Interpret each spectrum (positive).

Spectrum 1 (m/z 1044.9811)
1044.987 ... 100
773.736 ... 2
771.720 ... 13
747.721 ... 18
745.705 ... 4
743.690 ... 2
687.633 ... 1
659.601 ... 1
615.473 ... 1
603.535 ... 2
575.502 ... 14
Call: C67H130NO6+; most likely C67H126O6 as [M+NH4]+. No structure assigned. Likely class: Glycerolipids. It comes off at 12.4 min.
Peak assignments: 1044.987 precursor | 773.736 C51H97O4+ | 771.720 C51H95O4+ | 747.721 C49H95O4+ | 745.705 C49H93O4+ | 743.690 C49H91O4+ | 687.633 C45H83O4+ | 659.601 C43H79O4+ | 603.535 C39H71O4+ | 575.502 C37H67O4+

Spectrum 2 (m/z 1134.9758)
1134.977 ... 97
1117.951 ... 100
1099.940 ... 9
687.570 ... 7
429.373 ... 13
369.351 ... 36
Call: Ion formula C71H133KNO6+; adduct and structure open. Another ion of the same compound would help confirm this. It comes off at 12.5 min.
Peak assignments: 1134.977 precursor | 1117.951 C71H130KO6+ (NH3 lost) | 1099.940 C71H128KO5+ (H2O + NH3 lost) | 687.570 C42H80KO4+ | 429.373 C29H49O2+ | 369.351 C27H45+

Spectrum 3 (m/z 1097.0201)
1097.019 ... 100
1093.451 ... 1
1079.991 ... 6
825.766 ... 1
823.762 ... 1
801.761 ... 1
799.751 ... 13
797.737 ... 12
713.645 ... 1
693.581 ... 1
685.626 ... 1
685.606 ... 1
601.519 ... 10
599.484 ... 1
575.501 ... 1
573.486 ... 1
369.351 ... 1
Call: C71H134NO6+; most likely C71H130O6 as [M+NH4]+. No structure assigned. Likely class: Glycerolipids. It comes off at 12.4 min.
Peak assignments: 1097.019 precursor | 1079.991 C71H131O6+ (NH3 lost) | 825.766 C55H101O4+ | 799.751 C53H99O4+ | 797.737 C53H97O4+ | 713.645 C47H85O4+ | 369.351 C27H45+

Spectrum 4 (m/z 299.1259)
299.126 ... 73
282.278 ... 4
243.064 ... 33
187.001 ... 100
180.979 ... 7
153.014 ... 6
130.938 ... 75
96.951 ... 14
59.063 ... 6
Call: C12H28O2PS2+; most likely C12H27O2PS2 as [M+H]+. No structure assigned. It comes off at 13.7 min.
Candidates for C12H27O2PS2 [M+H]+, with the chance of each: 1-bis(butylsulfanyl)phosphoryloxybutane, CCCCOP(=O)(SCCCC)SCCCC (0.08) | CC(C)COP(=O)(SCC(C)C)SCC(C)C (0.08) | 2-bis(butan-2-ylsulfanyl)phosphoryloxybutane, CCC(C)OP(=O)(SC(C)CC)SC(C)CC (0.03) | something else (0.81)
Peak assignments: 299.126 precursor | 243.064 C8H20O2PS2+ (C4H8 lost) | 187.001 C4H12O2PS2+ | 153.014 C4H10O2PS+ | 130.938 H4O2PS2+ | 96.951 H2O2PS+

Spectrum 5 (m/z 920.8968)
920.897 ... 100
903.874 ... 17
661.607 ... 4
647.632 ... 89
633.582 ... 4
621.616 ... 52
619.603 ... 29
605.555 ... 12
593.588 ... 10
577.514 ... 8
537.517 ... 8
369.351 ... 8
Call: Tentative composition C59H118NO5+. It comes off at 11.8 min.
Peak assignments: 920.897 precursor | 903.874 C59H115O5+ (NH3 lost) | 647.632 C43H83O3+ | 619.603 C41H79O3+ | 593.588 C39H77O3+ | 369.351 C27H45+

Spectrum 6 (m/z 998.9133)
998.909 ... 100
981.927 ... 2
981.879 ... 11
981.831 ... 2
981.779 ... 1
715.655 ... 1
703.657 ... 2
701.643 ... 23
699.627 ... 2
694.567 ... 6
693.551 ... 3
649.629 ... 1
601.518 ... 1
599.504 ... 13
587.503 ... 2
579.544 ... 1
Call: Ion formula C64H120NO6+; adduct and structure open. Likely class: Glycerolipids. It comes off at 11.3 min.
Peak assignments: 998.909 precursor | 701.643 C46H85O4+ | 699.627 C46H83O4+ | 649.629 C46H81O+ | 601.518 C39H69O4+ | 599.504 C39H67O4+ | 587.503 C38H67O4+

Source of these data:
Method: reversed phase LC-QTOF
Run type: pooled QC
Data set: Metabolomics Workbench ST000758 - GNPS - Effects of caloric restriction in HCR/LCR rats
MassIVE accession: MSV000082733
